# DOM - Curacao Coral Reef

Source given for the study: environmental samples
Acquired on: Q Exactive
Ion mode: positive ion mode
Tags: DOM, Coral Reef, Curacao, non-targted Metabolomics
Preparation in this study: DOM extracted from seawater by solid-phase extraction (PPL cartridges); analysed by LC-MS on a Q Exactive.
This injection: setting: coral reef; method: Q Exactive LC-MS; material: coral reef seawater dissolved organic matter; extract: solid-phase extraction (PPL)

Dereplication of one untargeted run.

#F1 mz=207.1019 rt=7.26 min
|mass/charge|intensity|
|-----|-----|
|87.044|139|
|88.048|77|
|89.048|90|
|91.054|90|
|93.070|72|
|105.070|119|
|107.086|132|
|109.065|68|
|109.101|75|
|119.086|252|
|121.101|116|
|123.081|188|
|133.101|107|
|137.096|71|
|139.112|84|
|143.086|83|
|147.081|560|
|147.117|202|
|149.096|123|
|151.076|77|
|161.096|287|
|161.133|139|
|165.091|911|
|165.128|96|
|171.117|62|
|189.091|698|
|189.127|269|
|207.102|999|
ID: C12H15O3+; most likely C12H14O3 as [M+H]+. No structure assigned.
Peaks:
- m/z 207.102 C12H15O3+ precursor
- m/z 189.091 C12H13O2+
- m/z 165.091 C10H13O2+
- m/z 161.096 C11H13O+
- m/z 151.076 C9H11O2+
- m/z 149.096 C10H13O+
- m/z 147.081 C10H11O+
- m/z 143.086 C11H11+
- m/z 137.096 C9H13O+
- m/z 133.101 C10H13+
- m/z 123.081 C8H11O+
- m/z 121.101 C9H13+
- m/z 119.086 C9H11+
- m/z 109.101 C8H13+
- m/z 109.065 C7H9O+
- m/z 107.086 C8H11+
- m/z 105.070 C8H9+
- m/z 93.070 C7H9+
- m/z 91.054 C7H7+
- m/z 87.044 C4H7O2+

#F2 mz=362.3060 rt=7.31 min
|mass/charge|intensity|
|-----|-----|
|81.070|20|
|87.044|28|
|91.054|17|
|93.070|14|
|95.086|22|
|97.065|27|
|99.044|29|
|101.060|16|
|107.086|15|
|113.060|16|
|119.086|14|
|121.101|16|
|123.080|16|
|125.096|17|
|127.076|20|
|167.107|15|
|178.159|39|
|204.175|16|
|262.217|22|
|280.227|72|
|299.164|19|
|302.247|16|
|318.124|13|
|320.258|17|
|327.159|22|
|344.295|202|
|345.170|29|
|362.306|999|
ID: Ion formula C23H40NO2+; adduct and structure open.
Peaks:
- m/z 362.306 C23H40NO2+ precursor
- m/z 344.295 C23H38NO+
- m/z 320.258 C20H34NO2+
- m/z 280.227 C17H30NO2+
- m/z 262.217 C17H28NO+
- m/z 204.175 C14H22N+
- m/z 178.159 C12H20N+
- m/z 167.107 C10H15O2+
- m/z 127.076 C7H11O2+
- m/z 125.096 C8H13O+
- m/z 123.080 C8H11O+
- m/z 121.101 C9H13+
- m/z 119.086 C9H11+
- m/z 113.060 C6H9O2+
- m/z 107.086 C8H11+
- m/z 101.060 C5H9O2+
- m/z 99.044 C5H7O2+
- m/z 97.065 C6H9O+
- m/z 95.086 C7H11+
- m/z 93.070 C7H9+
- m/z 91.054 C7H7+
- m/z 87.044 C4H7O2+
- m/z 81.070 C6H9+

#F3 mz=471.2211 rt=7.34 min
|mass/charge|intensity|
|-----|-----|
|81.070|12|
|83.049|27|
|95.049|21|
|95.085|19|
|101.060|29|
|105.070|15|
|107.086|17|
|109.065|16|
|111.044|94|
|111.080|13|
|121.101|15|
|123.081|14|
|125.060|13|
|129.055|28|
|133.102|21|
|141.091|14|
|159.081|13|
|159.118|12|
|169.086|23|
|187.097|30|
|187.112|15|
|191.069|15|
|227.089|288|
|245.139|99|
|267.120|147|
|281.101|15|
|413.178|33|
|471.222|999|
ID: C21H36NaO10+; most likely C21H36O10 as [M+Na]+. No structure assigned.
Peaks:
- m/z 471.222 C21H36NaO10+ precursor
- m/z 413.178 C18H30NaO9+
- m/z 267.120 C12H20NaO5+
- m/z 245.139 C12H21O5+
- m/z 227.089 C9H16NaO5+
- m/z 191.069 C9H12NaO3+
- m/z 187.112 C13H15O+
- m/z 187.097 C9H15O4+
- m/z 169.086 C9H13O3+
- m/z 159.118 C12H15+
- m/z 159.081 C11H11O+
- m/z 141.091 C8H13O2+
- m/z 133.102 C10H13+
- m/z 129.055 C6H9O3+
- m/z 125.060 C7H9O2+
- m/z 123.081 C8H11O+
- m/z 121.101 C9H13+
- m/z 111.080 C7H11O+
- m/z 111.044 C6H7O2+
- m/z 109.065 C7H9O+
- m/z 107.086 C8H11+
- m/z 105.070 C8H9+
- m/z 101.060 C5H9O2+
- m/z 95.085 C7H11+
- m/z 95.049 C6H7O+
- m/z 83.049 C5H7O+
- m/z 81.070 C6H9+

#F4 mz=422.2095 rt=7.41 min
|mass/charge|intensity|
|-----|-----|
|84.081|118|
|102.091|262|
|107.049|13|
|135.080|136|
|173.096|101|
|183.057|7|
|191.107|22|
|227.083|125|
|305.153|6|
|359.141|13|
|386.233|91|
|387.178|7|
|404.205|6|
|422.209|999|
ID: C23H33ClNO4+; most likely C23H32ClNO4 as [M+H]+. No structure assigned. Class: Benzene and substituted derivatives.
Candidates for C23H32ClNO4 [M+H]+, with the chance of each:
- 0.12 CN(C)CC(O)COc1ccc(C(C)(C)c2ccc(OCC(O)CCl)cc2)cc1 (in silico)
- 0.07 CCNCC(O)COc1ccc(C(C)(C)c2ccc(OCC(O)CCl)cc2)cc1 (in silico)
- 0.81 something else
Peaks:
- m/z 422.209 C23H33ClNO4+ precursor
- m/z 386.233 C23H32NO4+
- m/z 359.141 C21H24ClO3+
- m/z 227.083 C12H16ClO2+
- m/z 191.107 C12H15O2+
- m/z 173.096 C12H13O+
- m/z 135.080 C9H11O+
- m/z 107.049 C7H7O+
- m/z 102.091 C5H12NO+
- m/z 84.081 C5H10N+

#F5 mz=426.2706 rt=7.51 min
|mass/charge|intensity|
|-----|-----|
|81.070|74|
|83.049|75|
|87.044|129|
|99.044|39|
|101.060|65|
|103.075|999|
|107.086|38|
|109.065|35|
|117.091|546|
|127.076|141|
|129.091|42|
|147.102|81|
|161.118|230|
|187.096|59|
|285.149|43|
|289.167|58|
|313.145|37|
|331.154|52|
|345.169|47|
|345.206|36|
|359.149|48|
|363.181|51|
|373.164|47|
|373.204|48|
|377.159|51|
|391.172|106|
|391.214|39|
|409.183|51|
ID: C19H40NO9+; most likely C19H36O9 as [M+NH4]+. No structure assigned.
Peaks:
- m/z 187.096 C9H15O4+
- m/z 161.118 C8H17O3+
- m/z 147.102 C7H15O3+
- m/z 129.091 C7H13O2+
- m/z 127.076 C7H11O2+
- m/z 117.091 C6H13O2+
- m/z 103.075 C5H11O2+
- m/z 101.060 C5H9O2+
- m/z 87.044 C4H7O2+
- m/z 83.049 C5H7O+
- m/z 81.070 C6H9+

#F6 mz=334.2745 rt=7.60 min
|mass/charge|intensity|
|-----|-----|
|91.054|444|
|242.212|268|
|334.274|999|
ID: C21H36NO2+; most likely C21H36NO2 as [M]+. No structure assigned. Class: Benzene and substituted derivatives.
Candidates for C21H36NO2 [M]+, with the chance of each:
- 0.19 C[N+](C)(CCCCCCCCCCCC(=O)O)Cc1ccccc1 (in silico)
- 0.05 benzyl-(2-decoxy-2-oxoethyl)-dimethylazanium, CCCCCCCCCCOC(=O)C[N+](C)(C)Cc1ccccc1
- 0.76 something else
Peaks:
- m/z 334.274 C21H36NO2+ precursor
- m/z 242.212 C14H28NO2+
- m/z 91.054 C7H7+

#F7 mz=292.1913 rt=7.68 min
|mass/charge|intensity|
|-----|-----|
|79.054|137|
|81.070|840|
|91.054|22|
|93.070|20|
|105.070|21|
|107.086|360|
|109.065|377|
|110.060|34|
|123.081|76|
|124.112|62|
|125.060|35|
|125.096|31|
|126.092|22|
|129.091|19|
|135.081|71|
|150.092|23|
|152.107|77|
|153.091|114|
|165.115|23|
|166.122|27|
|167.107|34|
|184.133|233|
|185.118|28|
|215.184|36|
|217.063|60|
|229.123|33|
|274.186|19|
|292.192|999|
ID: Tentative composition C17H26NO3+.
Peaks:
- m/z 292.192 C17H26NO3+ precursor
- m/z 184.133 C10H18NO2+
- m/z 153.091 C9H13O2+
- m/z 152.107 C9H14NO+
- m/z 135.081 C9H11O+
- m/z 125.060 C7H9O2+
- m/z 124.112 C8H14N+
- m/z 123.081 C8H11O+
- m/z 110.060 C6H8NO+
- m/z 109.065 C7H9O+
- m/z 107.086 C8H11+
- m/z 81.070 C6H9+
- m/z 79.054 C6H7+

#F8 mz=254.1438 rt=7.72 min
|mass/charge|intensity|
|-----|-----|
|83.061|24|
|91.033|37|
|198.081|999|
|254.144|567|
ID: [M+H]+, C11H19N5S, CC(C)(C)Nc1nc(NC2CC2)nc(SC)n1, Irgarol [level 2]. Class: Organoheterocyclic compounds / Triazines.
Peaks:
- m/z 254.144 C11H20N5S+ precursor
- m/z 198.081 C7H12N5S+ (*Nc1nc(NC2CC2)nc(SC)n1)
- m/z 91.033 C2H7N2S+
- m/z 83.061 C4H7N2+

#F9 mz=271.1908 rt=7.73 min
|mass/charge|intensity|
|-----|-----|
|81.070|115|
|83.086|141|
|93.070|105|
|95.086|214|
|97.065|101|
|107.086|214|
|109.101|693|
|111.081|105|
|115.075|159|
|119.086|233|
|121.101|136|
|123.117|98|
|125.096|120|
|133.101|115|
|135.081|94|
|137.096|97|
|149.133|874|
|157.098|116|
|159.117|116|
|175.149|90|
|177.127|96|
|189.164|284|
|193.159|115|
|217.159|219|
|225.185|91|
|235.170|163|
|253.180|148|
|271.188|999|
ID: No annotation.

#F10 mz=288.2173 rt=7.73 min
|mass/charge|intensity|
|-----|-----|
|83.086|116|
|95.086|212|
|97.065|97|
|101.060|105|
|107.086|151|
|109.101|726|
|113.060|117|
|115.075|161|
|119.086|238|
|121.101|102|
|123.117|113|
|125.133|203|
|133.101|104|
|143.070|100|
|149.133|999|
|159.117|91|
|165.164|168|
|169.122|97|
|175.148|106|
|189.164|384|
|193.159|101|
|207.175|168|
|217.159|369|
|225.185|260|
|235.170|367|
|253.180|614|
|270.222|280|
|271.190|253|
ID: Ion formula C15H30NO4+; adduct and structure open.
Peaks:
- m/z 271.190 C15H27O4+
- m/z 253.180 C15H25O3+
- m/z 235.170 C15H23O2+
- m/z 225.185 C14H25O2+
- m/z 217.159 C15H21O+
- m/z 207.175 C14H23O+
- m/z 193.159 C13H21O+
- m/z 189.164 C14H21+
- m/z 175.148 C13H19+
- m/z 169.122 C10H17O2+
- m/z 165.164 C12H21+
- m/z 159.117 C12H15+
- m/z 149.133 C11H17+
- m/z 143.070 C7H11O3+
- m/z 133.101 C10H13+
- m/z 125.133 C9H17+
- m/z 123.117 C9H15+
- m/z 121.101 C9H13+
- m/z 119.086 C9H11+
- m/z 115.075 C6H11O2+
- m/z 113.060 C6H9O2+
- m/z 109.101 C8H13+
- m/z 107.086 C8H11+
- m/z 101.060 C5H9O2+
- m/z 97.065 C6H9O+
- m/z 95.086 C7H11+
- m/z 83.086 C6H11+

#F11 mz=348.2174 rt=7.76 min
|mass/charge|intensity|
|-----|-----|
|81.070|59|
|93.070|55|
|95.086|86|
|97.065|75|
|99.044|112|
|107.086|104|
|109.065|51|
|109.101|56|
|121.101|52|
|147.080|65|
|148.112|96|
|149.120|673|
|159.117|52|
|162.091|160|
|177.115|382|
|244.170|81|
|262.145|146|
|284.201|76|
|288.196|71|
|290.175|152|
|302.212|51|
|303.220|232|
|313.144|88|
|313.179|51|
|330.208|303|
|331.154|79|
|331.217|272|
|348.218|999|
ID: Ion formula C20H30NO4+; adduct and structure open.
Peaks:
- m/z 348.218 C20H30NO4+ precursor
- m/z 303.220 C19H29NO2+•
- m/z 302.212 C19H28NO2+
- m/z 290.175 C17H24NO3+
- m/z 288.196 C18H26NO2+
- m/z 284.201 C19H26NO+
- m/z 262.145 C15H20NO3+
- m/z 244.170 C16H22NO+
- m/z 162.091 C10H12NO+
- m/z 159.117 C12H15+
- m/z 149.120 C10H15N+•
- m/z 148.112 C10H14N+
- m/z 147.080 C10H11O+
- m/z 121.101 C9H13+
- m/z 109.101 C8H13+
- m/z 109.065 C7H9O+
- m/z 107.086 C8H11+
- m/z 99.044 C5H7O2+
- m/z 97.065 C6H9O+
- m/z 95.086 C7H11+
- m/z 93.070 C7H9+
- m/z 81.070 C6H9+

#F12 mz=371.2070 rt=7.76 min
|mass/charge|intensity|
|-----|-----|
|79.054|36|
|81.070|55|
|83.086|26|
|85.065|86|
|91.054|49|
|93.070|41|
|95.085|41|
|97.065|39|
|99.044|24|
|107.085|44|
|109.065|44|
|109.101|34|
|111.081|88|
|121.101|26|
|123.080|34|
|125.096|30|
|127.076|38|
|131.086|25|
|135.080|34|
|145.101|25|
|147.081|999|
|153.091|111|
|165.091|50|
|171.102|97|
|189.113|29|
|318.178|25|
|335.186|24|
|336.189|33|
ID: C19H31O7+; most likely C19H30O7 as [M+H]+. No structure assigned.
Peaks:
- m/z 171.102 C9H15O3+
- m/z 165.091 C10H13O2+
- m/z 153.091 C9H13O2+
- m/z 147.081 C10H11O+
- m/z 111.081 C7H11O+
- m/z 109.065 C7H9O+
- m/z 107.085 C8H11+
- m/z 95.085 C7H11+
- m/z 93.070 C7H9+
- m/z 91.054 C7H7+
- m/z 85.065 C5H9O+
- m/z 81.070 C6H9+
